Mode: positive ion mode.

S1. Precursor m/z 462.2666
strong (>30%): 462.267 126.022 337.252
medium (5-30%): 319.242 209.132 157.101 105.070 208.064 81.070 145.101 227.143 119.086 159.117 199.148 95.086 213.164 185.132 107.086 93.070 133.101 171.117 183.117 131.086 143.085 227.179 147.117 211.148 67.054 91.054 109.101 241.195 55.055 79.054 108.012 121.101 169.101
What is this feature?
Level 3: related to the [M+H-2H2O]+ ion of Taurocholic acid, CC(CCC(=O)NCCS(=O)(=O)O)C1CCC2C3C(O)CC4CC(O)CCC4(C)C3CC(O)C12C, with -H2O (-18.0106 Da). That gives C26H40NO4S+. The formula is firmer than the structure. Retention time: 176 s.
Peaks:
- 55.055 = C4H7+
- 67.054 = C5H7+
- 79.054 = C6H7+
- 81.070 = C6H9+
- 91.054 = C7H7+
- 93.070 = C7H9+
- 95.086 = C7H11+
- 105.070 = C8H9+
- 107.086 = C8H11+
- 108.012 = C2H6NO2S+
- 109.101 = C8H13+
- 119.086 = C9H11+
- 121.101 = C9H13+
- 126.022 = C2H8NO3S+
- 131.086 = C10H11+
- 133.101 = C10H13+
- 143.085 = C11H11+
- 145.101 = C11H13+
- 147.117 = C11H15+
- 157.101 = C12H13+
- 159.117 = C12H15+
- 169.101 = C13H13+
- 171.117 = C13H15+
- 183.117 = C14H15+
- 185.132 = C14H17+
- 199.148 = C15H19+
- 208.064 = C7H14NO4S+
- 209.132 = C16H17+
- 211.148 = C16H19+
- 213.164 = C16H21+
- 227.179 = C17H23+
- 241.195 = C18H25+
- 319.242 = C24H31+ (C2H9NO4S lost)
- 337.252 = C24H33O+ (C2H7NO3S lost)
- 462.267 = C26H40NO4S+ precursor

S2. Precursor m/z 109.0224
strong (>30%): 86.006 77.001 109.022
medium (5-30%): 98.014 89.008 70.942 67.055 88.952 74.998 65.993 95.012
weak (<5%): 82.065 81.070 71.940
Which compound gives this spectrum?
Unassigned. Retention time: 187 s.

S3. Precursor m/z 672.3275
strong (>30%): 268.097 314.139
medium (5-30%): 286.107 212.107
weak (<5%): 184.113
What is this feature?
No confident match or formula. Retention time: 173 s.

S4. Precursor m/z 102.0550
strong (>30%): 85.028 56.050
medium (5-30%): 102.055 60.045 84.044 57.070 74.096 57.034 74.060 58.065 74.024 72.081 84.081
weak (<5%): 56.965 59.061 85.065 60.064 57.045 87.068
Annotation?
Ion formula C4H8NO2+; adduct and structure open. Possibly formed in the source. (p = 1.00). Retention time: 190 s.
Peaks:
- 56.050 = C3H6N+ (CH2O2 lost)
- 57.034 = C3H5O+ (CH3NO lost)
- 58.065 = C3H8N+ (CO2 lost)
- 60.045 = C2H6NO+ (C2H2O lost)
- 74.024 = C2H4NO2+ (C2H4 lost)
- 74.060 = C3H8NO+ (CO lost)
- 84.044 = C4H6NO+ (H2O lost)
- 85.028 = C4H5O2+ (NH3 lost)
- 102.055 = C4H8NO2+ precursor

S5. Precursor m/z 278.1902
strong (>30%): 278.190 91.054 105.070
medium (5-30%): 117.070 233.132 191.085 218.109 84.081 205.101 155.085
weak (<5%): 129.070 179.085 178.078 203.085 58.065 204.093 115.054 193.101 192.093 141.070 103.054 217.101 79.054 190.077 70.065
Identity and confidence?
Neutral formula C20H23N ([M+H]+); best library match Amitriptyline, SMILES c12ccccc1CCc1ccccc1C2=CCCN(C)C. Belongs to Benzenoids > Dibenzocycloheptenes. Retention time: 153 s.
Peaks:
- 58.065 = C3H8N+ dimethyliminium
- 84.081 = C5H10N+ (C15H14 lost)
- 91.054 = C7H7+ benzyl/tropylium
- 103.054 = C8H7+ (C12H17N lost)
- 105.070 = C8H9+ (C12H15N lost)
- 115.054 = C9H7+ (C11H17N lost)
- 117.070 = C9H9+ (C11H15N lost)
- 129.070 = C10H9+ (C10H15N lost)
- 141.070 = C11H9+ (C9H15N lost)
- 155.085 = C12H11+ (C8H13N lost)
- 178.078 = C14H10+•
- 179.085 = C14H11+ (C6H13N lost)
- 191.085 = C15H11+ (C5H13N lost)
- 193.101 = C15H13+ (C5H11N lost)
- 205.101 = C16H13+ (*C=C1c2ccccc2CCc2ccccc21)
- 218.109 = C17H14+•
- 233.132 = C18H17+ (C2H7N lost)
- 278.190 = C20H24N+ precursor

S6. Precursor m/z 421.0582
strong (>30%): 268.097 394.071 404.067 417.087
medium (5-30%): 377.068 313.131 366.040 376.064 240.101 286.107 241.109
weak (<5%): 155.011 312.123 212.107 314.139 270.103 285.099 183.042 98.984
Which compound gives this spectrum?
Unknown. Retention time: 171 s.

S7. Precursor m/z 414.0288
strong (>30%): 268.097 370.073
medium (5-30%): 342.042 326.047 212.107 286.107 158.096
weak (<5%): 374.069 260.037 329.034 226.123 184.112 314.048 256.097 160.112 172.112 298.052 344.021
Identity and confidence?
Unassigned. Retention time: 167 s.

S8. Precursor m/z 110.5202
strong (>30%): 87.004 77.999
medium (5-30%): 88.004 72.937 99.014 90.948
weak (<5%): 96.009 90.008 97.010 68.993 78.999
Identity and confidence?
Unknown. Retention time: 178 s.

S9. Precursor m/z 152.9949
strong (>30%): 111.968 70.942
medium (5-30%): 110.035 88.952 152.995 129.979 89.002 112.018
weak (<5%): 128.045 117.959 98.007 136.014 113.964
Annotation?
No annotation. Retention time: 160 s.

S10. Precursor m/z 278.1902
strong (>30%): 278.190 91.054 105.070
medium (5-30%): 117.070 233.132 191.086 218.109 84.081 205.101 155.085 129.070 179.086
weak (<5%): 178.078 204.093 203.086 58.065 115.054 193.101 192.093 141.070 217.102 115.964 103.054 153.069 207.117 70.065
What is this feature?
Neutral formula C20H23N ([M+H]+); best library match Amitriptyline, SMILES CN(C)CCC=C1c2ccccc2CCc2ccccc21. (Dibenzocycloheptenes). Retention time: 174 s.
Peaks:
- 58.065 = C3H8N+ dimethyliminium
- 84.081 = C5H10N+ (C15H14 lost)
- 91.054 = C7H7+ benzyl/tropylium
- 103.054 = C8H7+ (C12H17N lost)
- 105.070 = C8H9+ (C12H15N lost)
- 115.054 = C9H7+ (C11H17N lost)
- 117.070 = C9H9+ (C11H15N lost)
- 129.070 = C10H9+ (C10H15N lost)
- 141.070 = C11H9+ (C9H15N lost)
- 155.085 = C12H11+ (C8H13N lost)
- 178.078 = C14H10+•
- 179.086 = C14H11+ (C6H13N lost)
- 191.086 = C15H11+ (C5H13N lost)
- 193.101 = C15H13+ (C5H11N lost)
- 204.093 = C16H12+•
- 205.101 = C16H13+ (*C=C1c2ccccc2CCc2ccccc21)
- 207.117 = C16H15+ (*C=C1c2ccccc2CCc2ccccc21)
- 218.109 = C17H14+•
- 233.132 = C18H17+ (C2H7N lost)
- 278.190 = C20H24N+ precursor

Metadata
Source: Mus musculus
Mass spectrometer: Q Exactive
Method: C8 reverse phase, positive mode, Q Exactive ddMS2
Project: Mice GIMap Small-Intestine Positive
